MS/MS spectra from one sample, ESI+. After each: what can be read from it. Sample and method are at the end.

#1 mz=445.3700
- STRONG: 165.0910 [C10H13O2+]
- MEDIUM: 445.3716 [precursor] / 205.1222 [C13H17O2+] / 191.1065 [C12H15O2+] / 177.0909 [C11H13O2+] / 166.0943 / 163.1117 [C11H15O+] / 159.1168 / 149.1325 [C11H17+] / 149.0961 [C10H13O+] / 147.1168 / 135.1168 / 133.1012 / 123.1170 [C9H15+] / 121.1013 / 119.0858 [C9H11+] / 109.1015 [C8H13+] / 107.0858 [C8H11+] / 97.1016 [C7H13+] / 95.0860 [C7H11+] / 93.0704 [C7H9+] / 83.0861 [C6H11+] / 81.0704 [C6H9+]
- WEAK: 427.3596 [C29H47O2+ loss of H2O] / 203.1066 [C13H15O2+] / 175.1117 [C12H15O+] / 137.1324 [C10H17+] / 105.0702
-> Composition C29H49O3+; not identified further. Class: Prenol lipids. Eluted at 5.8 min.

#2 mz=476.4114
- STRONG: 201.1637 [C15H21+] / 175.1483 [C13H19+] / 173.1324 [C13H17+] / 161.1324 [C12H17+] / 159.1168 / 149.1324 [C11H17+] / 147.1168 / 145.1012 / 135.1169 / 133.1012 / 125.0962 [C8H13O+] / 123.1170 [C9H15+] / 121.1014 / 119.0857 [C9H11+] / 109.1015 [C8H13+] / 107.0858 [C8H11+] / 105.0702 [C8H9+] / 95.0860 [C7H11+] / 93.0704 [C7H9+] / 81.0705 [C6H9+]
- MEDIUM: 203.1795 [C15H23+] / 189.1637 [C14H21+] / 187.1481 [C14H19+] / 163.1481 [C12H19+] / 143.1066 [C8H15O2+] / 137.1324 [C10H17+] / 97.1016 [C7H13+] / 83.0861 [C6H11+]
-> C30H54NO3+; most likely C30H50O3 as [M+NH4]+. No structure assigned. Eluted at 5.8 min.

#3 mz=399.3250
- STRONG: 399.3250 [precursor] / 381.3148 [C27H41O+ loss of H2O] / 191.1065 [C12H15O2+] / 175.1116 [C12H15O+] / 173.0960 [C12H13O+]
- MEDIUM: 383.3296 / 382.3179 / 241.1582 [C17H21O+] / 227.1428 [C16H19O+] / 215.1428 [C15H19O+] / 213.1271 [C15H17O+] / 201.1272 [C14H17O+] / 192.1097 / 187.1117 [C13H15O+] / 174.0993 / 109.1014 [C8H13+] / 95.0859 [C7H11+] / 81.0704 [C6H9+]
- WEAK: 269.1892 / 229.1584 [C16H21O+] / 176.1149 / 145.1010 / 123.1170 / 121.1012 / 111.1171 / 107.0859 / 97.1016 / 83.0860 [C6H11+]
-> C27H43O2+; most likely C27H42O2 as [M+H]+. No structure assigned. Class: Steroids and steroid derivatives. Eluted at 5.9 min.
Structure candidates for C27H42O2 [M+H]+, most likely first: CC(C)CCCC(C)C1CCC2C3=C(CCC21C)C1(C)CCC(O)CC1=CC3=O (44%) | CC1=C(C=CC2=CCCC3(C)C2CCC3C(C)CCCC(C)C)CC(O)CC1=O (6%) | not listed (50%)

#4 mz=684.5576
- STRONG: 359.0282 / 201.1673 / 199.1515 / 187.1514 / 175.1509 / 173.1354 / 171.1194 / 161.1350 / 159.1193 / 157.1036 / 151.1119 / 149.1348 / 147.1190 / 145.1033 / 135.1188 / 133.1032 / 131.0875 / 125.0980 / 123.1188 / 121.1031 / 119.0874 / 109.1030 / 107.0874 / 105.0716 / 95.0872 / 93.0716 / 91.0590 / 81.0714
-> Unassigned. Eluted at 5.9 min.

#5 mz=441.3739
- STRONG: 441.3741 [precursor] / 201.1634 [C15H21+] / 187.1478 [C14H19+] / 175.1479 [C13H19+] / 173.1324 [C13H17+] / 163.1478 [C12H19+] / 161.1324 [C12H17+] / 159.1167 / 149.1324 [C11H17+] / 147.1167 / 145.1012 / 137.1325 [C10H17+] / 135.1168 / 133.1011 / 125.0962 [C8H13O+] / 123.1170 [C9H15+] / 121.1013 / 119.0857 [C9H11+] / 109.1015 [C8H13+] / 107.0858 [C8H11+] / 105.0702 [C8H9+] / 95.0860 [C7H11+] / 93.0703 [C7H9+] / 83.0861 [C6H11+] / 81.0704 [C6H9+]
- MEDIUM: 423.3705 / 203.1794 [C15H23+] / 189.1635 [C14H21+]
-> C30H49O2+; most likely C30H48O2 as [M+H]+. No structure assigned. Eluted at 6.0 min.
Structure candidates for C30H48O2 [M+H]+, most likely first: allobetulone, CC1(C)CCC23CCC4(C)C(CCC5C6(C)CCC(=O)C(C)(C)C6CCC54C)C2C1OC3 (8%) | Canophyllal, CC1C(=O)CCC2C1(C)CCC1C2(C)CCC2(C)C3CC(C)(C)CCC3(C=O)CCC12C (6%) | not listed (86%)

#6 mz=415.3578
- STRONG: 415.3539 [precursor] / 398.3499 / 397.3473 [C28H45O+ loss of H2O] / 379.3366 [C28H43+ loss of 2 H2O] / 163.1479 [C12H19+] / 161.1323 [C12H17+] / 159.1167 / 149.1324 [C11H17+] / 147.1167 / 137.1323 [C10H17+] / 135.1168 / 133.1011 / 123.1169 [C9H15+] / 121.1012 / 119.0857 [C9H11+] / 111.0807 [C7H11O+] / 109.1014 [C8H13+] / 107.0858 [C8H11+] / 99.0444 [C5H7O2+] / 95.0859 [C7H11+] / 93.0703 [C7H9+] / 83.0860 [C6H11+] / 81.0704 [C6H9+]
- MEDIUM: 187.1479 [C14H19+] / 175.1481 [C13H19+] / 173.1323 [C13H17+] / 141.0908 [C8H13O2+] / 105.0701 [C8H9+]
-> Composition C28H47O2+; not identified further. Eluted at 6.0 min.

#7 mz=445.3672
- STRONG: 428.3685 [C29H48O2+•] / 427.3553 [C29H47O2+ loss of H2O] / 399.3630 [C28H47O+ loss of CH2O2] / 167.0724 / 165.0909 [C10H13O2+] / 159.1166 / 149.1327 [C11H17+] / 139.0753 [C8H11O2+] / 135.1169 / 123.1184 / 121.1013 / 111.1183 / 109.1015 [C8H13+] / 107.0858 [C8H11+] / 97.1016 [C7H13+] / 95.0859 [C7H11+] / 93.0703 [C7H9+] / 83.0861 [C6H11+] / 81.0704 [C6H9+]
- MEDIUM: 409.3456 [C29H45O+ loss of 2 H2O] / 231.1380 [C15H19O2+] / 203.1064 [C13H15O2+] / 202.0988 [C13H14O2+•] / 185.1352 / 177.0910 [C11H13O2+] / 171.1168 [C13H15+] / 161.1347 / 133.1013
-> Composition C29H49O3+; not identified further. Class: Steroids and steroid derivatives. Eluted at 6.1 min.

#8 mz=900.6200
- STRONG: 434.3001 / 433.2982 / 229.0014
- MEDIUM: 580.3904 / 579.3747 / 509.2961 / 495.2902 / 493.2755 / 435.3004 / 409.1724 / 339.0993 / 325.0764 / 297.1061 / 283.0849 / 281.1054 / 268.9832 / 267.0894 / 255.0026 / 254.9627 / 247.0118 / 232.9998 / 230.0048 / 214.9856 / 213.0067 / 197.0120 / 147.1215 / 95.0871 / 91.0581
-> No annotation. Eluted at 6.2 min.

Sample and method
Species named by the depositors: Homo sapiens
Acquired on: Q Exactive
Preparation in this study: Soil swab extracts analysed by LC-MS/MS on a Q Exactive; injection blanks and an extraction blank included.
Time: 10 days since placement
Treatment: corpse decomposition
Material: soil beneath corpse left hip
Setting: pine forest
Health: post rupture
Study: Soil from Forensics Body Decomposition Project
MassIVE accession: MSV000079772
